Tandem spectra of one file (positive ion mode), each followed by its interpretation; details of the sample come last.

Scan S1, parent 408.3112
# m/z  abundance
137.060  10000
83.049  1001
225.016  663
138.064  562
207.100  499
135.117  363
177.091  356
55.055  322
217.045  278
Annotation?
Ion formula C24H42NO4+; adduct and structure open. Retention time: 8.5 min.
Annotated peaks: 137.060 C8H9O2+ | 83.049 C5H7O+

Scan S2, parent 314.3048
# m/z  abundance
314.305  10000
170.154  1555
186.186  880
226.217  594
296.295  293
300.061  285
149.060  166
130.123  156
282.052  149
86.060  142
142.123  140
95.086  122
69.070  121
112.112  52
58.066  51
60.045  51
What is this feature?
Formula only (level 4): C19H39NO2, [M+H]+. Retention time: 8.5 min.
Annotated peaks: 314.305 precursor | 296.295 C19H38NO+ loss of H2O | 226.217 C14H28NO+ loss of C5H12O | 186.186 C11H24NO+ loss of C8H16O | 170.154 C10H20NO+ loss of C9H20O | 142.123 C8H16NO+ loss of C11H24O | 130.123 C7H16NO+ loss of C12H24O | 95.086 C7H11+ | 86.060 C4H8NO+ | 69.070 C5H9+

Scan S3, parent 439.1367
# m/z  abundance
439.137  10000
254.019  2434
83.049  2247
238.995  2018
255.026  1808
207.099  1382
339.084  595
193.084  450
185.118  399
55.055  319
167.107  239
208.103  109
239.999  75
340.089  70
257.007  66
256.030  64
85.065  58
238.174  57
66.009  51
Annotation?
Ion C22H24NaO8+, likely [M+Na]+ of C22H24O8; structure open. Class: Coumarins and derivatives. Retention time: 8.5 min.
Annotated peaks: 439.137 precursor | 339.084 C17H16NaO6+ loss of C5H8O2 | 255.026 C12H8NaO5+ loss of C10H16O3 | 254.019 C12H7NaO5+• | 207.099 C10H16NaO3+ | 193.084 C9H14NaO3+ | 185.118 C10H17O3+ | 167.107 C10H15O2+ | 83.049 C5H7O+ | 55.055 C4H7+
Chance of each structure for C22H24O8 [M+Na]+: 27% CC=C(C)C(=O)OC(COc1c2occc2c(OC)c2ccc(=O)oc12)C(C)(C)O | 25% 7H-Furo[3,2-g][1]benzopyran, 2-butenoic acid deriv., CC=C(C)C(=O)OC(COc1c2ccoc2c(OC)c2oc(=O)ccc12)C(C)(C)O | 48% not listed

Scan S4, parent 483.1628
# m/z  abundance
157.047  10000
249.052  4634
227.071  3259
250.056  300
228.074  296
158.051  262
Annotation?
Ion C24H28NaO9+, likely [M+Na]+ of C24H28O9; structure open. Class: Coumarins and derivatives. Retention time: 8.6 min.
Annotated peaks: 249.052 C14H10NaO3+ | 227.071 C14H11O3+ | 157.047 C5H10NaO4+

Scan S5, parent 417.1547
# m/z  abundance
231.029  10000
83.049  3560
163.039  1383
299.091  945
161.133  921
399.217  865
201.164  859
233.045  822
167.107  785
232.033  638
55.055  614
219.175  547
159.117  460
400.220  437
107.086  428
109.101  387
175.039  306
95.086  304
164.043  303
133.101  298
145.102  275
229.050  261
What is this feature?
Level 3: C22H24O8 | [M+H]+ | [3-hydroxy-1-(4-methoxy-7-oxofuro[3,2-g]chromen-9-yl)oxy-3-methylbutan-2-yl] (E)-2-methylbut-2-enoate or isomer | CC=C(C)C(=O)OC(COc1c2occc2c(OC)c2ccc(=O)oc12)C(C)(C)O. Belongs to Phenylpropanoids and polyketides > Coumarins and derivatives. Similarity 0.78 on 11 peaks. Retention time: 8.6 min.
Annotated peaks: 299.091 C17H15O5+ loss of C5H10O3 | 233.045 C12H9O5+ loss of C10H16O3 | 231.029 C12H7O5+ loss of C10H18O3 | 229.050 C13H9O4+ loss of C9H16O4 | 175.039 C10H7O3+ | 167.107 C10H15O2+ | 83.049 C5H7O+ | 55.055 C4H7+

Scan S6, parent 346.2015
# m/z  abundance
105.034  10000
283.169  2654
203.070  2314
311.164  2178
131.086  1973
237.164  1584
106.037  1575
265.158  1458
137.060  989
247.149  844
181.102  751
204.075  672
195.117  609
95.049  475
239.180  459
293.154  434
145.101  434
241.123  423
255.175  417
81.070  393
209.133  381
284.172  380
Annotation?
Ion formula C20H28NO4+; adduct and structure open. Retention time: 8.6 min.
Annotated peaks: 311.164 C20H23O3+ loss of H2O + NH3 | 293.154 C20H21O2+ loss of 2 H2O + NH3 | 283.169 C19H23O2+ loss of CH5NO2 | 265.158 C19H21O+ loss of CH7NO3 | 255.175 C18H23O+ loss of C2H5NO3 | 247.149 C19H19+ loss of CH9NO4 | 241.123 C16H17O2+ loss of C4H11NO2 | 239.180 C18H23+ loss of C2H5NO4 | 237.164 C18H21+ loss of C2H7NO4 | 203.070 C12H11O3+ loss of C8H17NO | 195.117 C15H15+ loss of C5H13NO4 | 181.102 C14H13+ loss of C6H15NO4 | 145.101 C11H13+ | 137.060 C8H9O2+ | 131.086 C10H11+ | 105.034 C7H5O+ | 95.049 C6H7O+

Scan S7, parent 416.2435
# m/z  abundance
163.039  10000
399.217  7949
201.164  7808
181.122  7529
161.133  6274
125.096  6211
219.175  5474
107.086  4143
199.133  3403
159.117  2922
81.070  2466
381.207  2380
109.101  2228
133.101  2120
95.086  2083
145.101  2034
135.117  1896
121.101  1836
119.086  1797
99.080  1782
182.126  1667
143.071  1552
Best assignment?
Ion C24H34NO5+, likely [M+NH4]+ of C24H30O5; structure open. Retention time: 8.6 min.
Annotated peaks: 399.217 C24H31O5+ loss of NH3 | 381.207 C24H29O4+ loss of H2O + NH3 | 219.175 C15H23O+ loss of C9H11NO4 | 201.164 C15H21+ | 199.133 C11H19O3+ | 181.122 C11H17O2+ | 163.039 C9H7O3+ | 161.133 C12H17+ | 159.117 C12H15+ | 145.101 C11H13+ | 143.071 C7H11O3+ | 135.117 C10H15+ | 133.101 C10H13+ | 125.096 C8H13O+ | 121.101 C9H13+ | 119.086 C9H11+ | 109.101 C8H13+ | 107.086 C8H11+ | 99.080 C6H11O+ | 95.086 C7H11+ | 81.070 C6H9+

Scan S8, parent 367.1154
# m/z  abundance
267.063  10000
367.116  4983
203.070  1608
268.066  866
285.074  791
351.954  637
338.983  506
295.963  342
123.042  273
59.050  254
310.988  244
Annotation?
Ion formula C19H20NaO6+; adduct and structure open. Class: Coumarins and derivatives. Retention time: 8.6 min.
Annotated peaks: 367.116 precursor | 285.074 C14H14NaO5+ loss of C5H6O | 267.063 C14H12NaO4+ loss of C5H8O2 | 203.070 C12H11O3+ loss of C7H9NaO3

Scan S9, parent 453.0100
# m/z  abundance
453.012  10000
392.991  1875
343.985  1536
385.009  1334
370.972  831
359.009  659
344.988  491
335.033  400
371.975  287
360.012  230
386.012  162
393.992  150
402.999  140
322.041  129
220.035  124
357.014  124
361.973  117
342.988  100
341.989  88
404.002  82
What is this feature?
[M+Na]+ of C18H16Cl2O8. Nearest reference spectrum methyl dichloroasterrate, COC(=O)c1cc(O)cc(OC)c1Oc1c(Cl)c(C)c(Cl)c(O)c1C(=O)OC; the fit is partial, so an isomer is as likely. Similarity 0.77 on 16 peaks. Retention time: 8.6 min.
Annotated peaks: 453.012 precursor | 392.991 C16H12Cl2NaO6+ loss of C2H4O2 | 370.972 C15H9Cl2O7+ loss of C3H7NaO | 359.009 C15H13Cl2O6+ loss of C3H3NaO2 | 335.033 C16H12ClO6+ loss of C2H4ClNaO2

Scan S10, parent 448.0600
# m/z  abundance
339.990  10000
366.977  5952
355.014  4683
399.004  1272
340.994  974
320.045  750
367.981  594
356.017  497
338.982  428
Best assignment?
Unassigned. Retention time: 8.6 min.

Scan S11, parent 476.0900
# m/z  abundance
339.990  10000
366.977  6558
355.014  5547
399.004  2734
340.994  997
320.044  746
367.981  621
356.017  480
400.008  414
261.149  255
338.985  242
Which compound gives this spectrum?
Ion C20H24Cl2NO8+, likely [M+NH4]+ of C20H20Cl2O8; structure open. Class: Benzene and substituted derivatives. Retention time: 8.6 min.
Annotated peaks: 399.004 C17H13Cl2O7+ loss of C3H11NO | 355.014 C16H13Cl2O5+ loss of C4H11NO3 | 339.990 C15H10Cl2O5+• | 320.044 C13H16Cl2NO4+ loss of C7H8O4
Chance of each structure for C20H20Cl2O8 [M+NH4]+: 18% CCCOC(=O)c1c(O)c(Cl)c(C)c(Cl)c1Oc1c(OC)cc(O)cc1C(=O)OC (in silico) | 82% not listed

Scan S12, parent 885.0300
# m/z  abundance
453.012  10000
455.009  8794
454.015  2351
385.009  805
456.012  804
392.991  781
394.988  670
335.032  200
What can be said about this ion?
Unassigned. Retention time: 8.7 min.

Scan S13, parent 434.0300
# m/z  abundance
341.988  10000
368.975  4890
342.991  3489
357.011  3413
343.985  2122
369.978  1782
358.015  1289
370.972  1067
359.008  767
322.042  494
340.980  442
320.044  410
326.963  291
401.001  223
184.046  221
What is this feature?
Not annotated. Retention time: 8.7 min.

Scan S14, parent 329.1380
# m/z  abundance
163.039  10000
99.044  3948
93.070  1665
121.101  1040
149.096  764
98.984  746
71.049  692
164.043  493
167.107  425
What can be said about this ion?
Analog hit: 7-[(E)-3-methyl-4-(4-methyl-5-oxo-2H-furan-2-yl)but-2-enoxy]chromen-2-one | CC(=CCOc1ccc2ccc(=O)oc2c1)CC1C=C(C)C(=O)O1 | [M+H]+ | delta +2.0157 | +H2. So [M+H]+ of C19H20O5. Suggests two more hydrogens (a reduced form). Treat the relationship as a lead only. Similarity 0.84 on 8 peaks. Retention time: 8.7 min.
Annotated peaks: 163.039 C9H7O3+ loss of C10H14O2 | 149.096 C10H13O+ loss of C9H8O4 | 121.101 C9H13+ | 99.044 C5H7O2+ | 93.070 C7H9+ | 71.049 C4H7O+

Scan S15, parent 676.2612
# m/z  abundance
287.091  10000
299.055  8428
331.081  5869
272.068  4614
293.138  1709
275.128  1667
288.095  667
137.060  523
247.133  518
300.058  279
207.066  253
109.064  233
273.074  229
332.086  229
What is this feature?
Ion C33H42NO14+, likely [M+NH4]+ of C33H38O14; structure open. Class: Benzene and substituted derivatives. Retention time: 8.7 min.
Annotated peaks: 331.081 C17H15O7+ | 299.055 C16H11O6+ | 293.138 C16H21O5+ | 287.091 C16H15O5+ | 275.128 C16H19O4+ | 272.068 C15H12O5+• | 247.133 C15H19O3+ | 137.060 C8H9O2+

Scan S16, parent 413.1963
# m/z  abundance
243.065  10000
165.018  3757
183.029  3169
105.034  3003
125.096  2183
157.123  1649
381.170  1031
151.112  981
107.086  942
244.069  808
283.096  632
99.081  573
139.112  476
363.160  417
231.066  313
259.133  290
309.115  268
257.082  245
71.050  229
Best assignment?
Tentative composition C24H29O6+. Another ion of the same compound would help confirm this. Retention time: 8.7 min.
Annotated peaks: 381.170 C23H25O5+ loss of CH4O | 363.160 C23H23O4+ loss of CH6O2 | 283.096 C17H15O4+ loss of C7H14O2 | 243.065 C14H11O4+ loss of C10H18O2 | 183.029 C8H7O5+ | 165.018 C8H5O4+ | 157.123 C9H17O2+ | 151.112 C10H15O+ | 139.112 C9H15O+ | 125.096 C8H13O+ | 107.086 C8H11+ | 105.034 C7H5O+ | 99.081 C6H11O+

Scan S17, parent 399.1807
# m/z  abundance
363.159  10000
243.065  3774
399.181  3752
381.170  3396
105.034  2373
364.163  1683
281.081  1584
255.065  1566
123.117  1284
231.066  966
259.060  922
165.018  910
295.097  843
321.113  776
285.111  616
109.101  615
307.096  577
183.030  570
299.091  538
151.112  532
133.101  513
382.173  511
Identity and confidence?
Ion formula C23H27O6+; adduct and structure open. Class: Benzene and substituted derivatives. Retention time: 8.8 min.
Annotated peaks: 399.181 precursor | 381.170 C23H25O5+ loss of H2O | 363.159 C23H23O4+ loss of 2 H2O | 321.113 C20H17O4+ loss of C3H10O2 | 299.091 C17H15O5+ loss of C6H12O | 295.097 C18H15O4+ loss of C5H12O2 | 285.111 C17H17O4+ loss of C6H10O2 | 281.081 C17H13O4+ loss of C6H14O2 | 259.060 C14H11O5+ loss of C9H16O | 255.065 C15H11O4+ loss of C8H16O2 | 243.065 C14H11O4+ loss of C9H16O2 | 231.066 C13H11O4+ loss of C10H16O2 | 183.030 C8H7O5+ | 165.018 C8H5O4+ | 151.112 C10H15O+ | 133.101 C10H13+ | 123.117 C9H15+ | 109.101 C8H13+ | 105.034 C7H5O+

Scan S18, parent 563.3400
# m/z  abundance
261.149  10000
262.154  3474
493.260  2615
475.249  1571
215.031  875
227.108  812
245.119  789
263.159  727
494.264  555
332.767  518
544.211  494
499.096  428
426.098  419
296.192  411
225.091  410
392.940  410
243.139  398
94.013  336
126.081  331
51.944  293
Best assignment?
Not annotated. Retention time: 8.8 min.

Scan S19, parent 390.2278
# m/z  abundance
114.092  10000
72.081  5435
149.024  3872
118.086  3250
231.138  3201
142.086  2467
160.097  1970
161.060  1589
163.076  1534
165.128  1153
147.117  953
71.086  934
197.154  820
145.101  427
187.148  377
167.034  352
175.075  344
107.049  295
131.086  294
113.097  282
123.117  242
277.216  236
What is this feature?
Ion formula C22H32NO5+; adduct and structure open. Retention time: 8.8 min.
Annotated peaks: 231.138 C15H19O2+ loss of C7H13NO3 | 197.154 C12H21O2+ loss of C10H11NO3 | 165.128 C11H17O+ | 163.076 C10H11O2+ | 161.060 C10H9O2+ | 160.097 C7H14NO3+ | 149.024 C8H5O3+ | 147.117 C11H15+ | 145.101 C11H13+ | 142.086 C7H12NO2+ | 118.086 C5H12NO2+ | 114.092 C6H12NO+ | 72.081 C4H10N+ | 71.086 C5H11+

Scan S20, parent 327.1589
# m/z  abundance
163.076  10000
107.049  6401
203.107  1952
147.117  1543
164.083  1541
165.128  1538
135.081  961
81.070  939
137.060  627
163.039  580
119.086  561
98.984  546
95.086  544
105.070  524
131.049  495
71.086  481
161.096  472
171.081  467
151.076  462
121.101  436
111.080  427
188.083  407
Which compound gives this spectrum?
Ion formula C20H23O4+; adduct and structure open. Class: Dibenzylbutane lignans. Retention time: 8.8 min.
Annotated peaks: 203.107 C13H15O2+ loss of C7H8O2 | 171.081 C12H11O+ loss of C8H12O3 | 165.128 C11H17O+ loss of C9H6O3 | 164.083 C10H12O2+• | 163.076 C10H11O2+ loss of C10H12O2 | 163.039 C9H7O3+ loss of C11H16O | 161.096 C11H13O+ loss of C9H10O3 | 151.076 C9H11O2+ loss of C11H12O2 | 147.117 C11H15+ loss of C9H8O4 | 137.060 C8H9O2+ loss of C12H14O2 | 135.081 C9H11O+ loss of C11H12O3 | 131.049 C9H7O+ loss of C11H16O3 | 121.101 C9H13+ | 119.086 C9H11+ | 111.080 C7H11O+ | 107.049 C7H7O+ | 105.070 C8H9+ | 95.086 C7H11+ | 81.070 C6H9+ | 71.086 C5H11+

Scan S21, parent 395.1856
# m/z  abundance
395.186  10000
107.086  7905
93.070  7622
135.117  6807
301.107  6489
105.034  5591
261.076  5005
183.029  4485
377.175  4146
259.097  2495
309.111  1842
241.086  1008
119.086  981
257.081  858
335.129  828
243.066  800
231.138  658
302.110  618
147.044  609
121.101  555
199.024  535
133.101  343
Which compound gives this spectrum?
Ion formula C24H27O5+; adduct and structure open. Retention time: 8.8 min.
Annotated peaks: 395.186 precursor | 377.175 C24H25O4+ loss of H2O | 335.129 C21H19O4+ loss of C3H8O | 301.107 C17H17O5+ loss of C7H10 | 261.076 C14H13O5+ loss of C10H14 | 259.097 C15H15O4+ loss of C9H12O | 257.081 C15H13O4+ loss of C9H14O | 243.066 C14H11O4+ loss of C10H16O | 241.086 C15H13O3+ loss of C9H14O2 | 231.138 C15H19O2+ loss of C9H8O3 | 183.029 C8H7O5+ | 147.044 C9H7O2+ | 135.117 C10H15+ | 133.101 C10H13+ | 121.101 C9H13+ | 119.086 C9H11+ | 107.086 C8H11+ | 105.034 C7H5O+ | 93.070 C7H9+

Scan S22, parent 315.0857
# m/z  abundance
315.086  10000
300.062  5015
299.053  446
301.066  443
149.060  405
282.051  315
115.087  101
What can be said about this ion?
[M+H]+ of C17H14O6: Pectolinarigenin, COc1ccc(-c2cc(=O)c3c(O)c(OC)c(O)cc3o2)cc1, or an isomer much like it. Class: Flavonoids. Retention time: 8.8 min.
Annotated peaks: 315.086 precursor | 300.062 C16H12O6+• | 149.060 C9H9O2+ loss of C8H6O4
Chance of each structure for C17H14O6 [M+H]+: 46% Pectolinarigenin, COc1ccc(-c2cc(=O)c3c(O)c(OC)c(O)cc3o2)cc1 | 7% ladanein, COc1ccc(-c2cc(=O)c3c(O)c(O)c(OC)cc3o2)cc1 | 47% not listed

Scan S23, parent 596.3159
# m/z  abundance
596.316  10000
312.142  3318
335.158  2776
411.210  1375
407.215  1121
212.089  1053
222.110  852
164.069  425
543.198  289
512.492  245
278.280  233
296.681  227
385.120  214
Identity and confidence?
Ion C27H47N3NaO10+, likely [M+Na]+ of C27H47N3O10; structure open. Class: Peptidomimetics. Retention time: 8.8 min.
Annotated peaks: 596.316 precursor | 411.210 C18H32N2NaO7+ loss of C9H15NO3 | 407.215 C19H32N2NaO6+ loss of C8H15NO4 | 335.158 C15H24N2NaO5+ | 222.110 C10H17NNaO3+ | 212.089 C8H15NNaO4+ | 164.069 C7H11NNaO2+
Chance of each structure for C27H47N3O10 [M+Na]+: 15% COC(=O)C(NC(=O)C(C)OC(=O)C(NC(=O)C(OC(=O)C(NC(=O)C(C)O)C(C)C)C(C)C)C(C)C)C(C)C (in silico) | 4% CC(C)CC(NC(=O)C(C)OC(=O)C(NC(=O)C(OC(=O)C(NC(=O)C(C)O)C(C)C)C(C)C)C(C)C)C(=O)O (in silico) | 81% not listed

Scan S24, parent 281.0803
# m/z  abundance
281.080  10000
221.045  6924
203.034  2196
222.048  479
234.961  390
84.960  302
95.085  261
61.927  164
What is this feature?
Not annotated. Retention time: 8.8 min.

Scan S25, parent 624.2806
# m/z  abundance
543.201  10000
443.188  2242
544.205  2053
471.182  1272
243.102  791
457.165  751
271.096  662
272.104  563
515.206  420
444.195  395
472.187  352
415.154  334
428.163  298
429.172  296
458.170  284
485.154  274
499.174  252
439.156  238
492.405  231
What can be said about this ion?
Ion formula C34H42NO10+; adduct and structure open. Retention time: 8.9 min.
Annotated peaks: 543.201 C32H31O8+ loss of C2H11NO2 | 515.206 C31H31O7+ loss of C3H11NO3 | 443.188 C31H25NO2+• | 271.096 C16H15O4+ | 243.102 C15H15O3+

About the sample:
Mass spectrometer: Q-Exactive plus
Method: MS1 resolution 35K, TOP4
Dose: concentration level 1
Run type: standard
Material: NIH standard mixture
Study: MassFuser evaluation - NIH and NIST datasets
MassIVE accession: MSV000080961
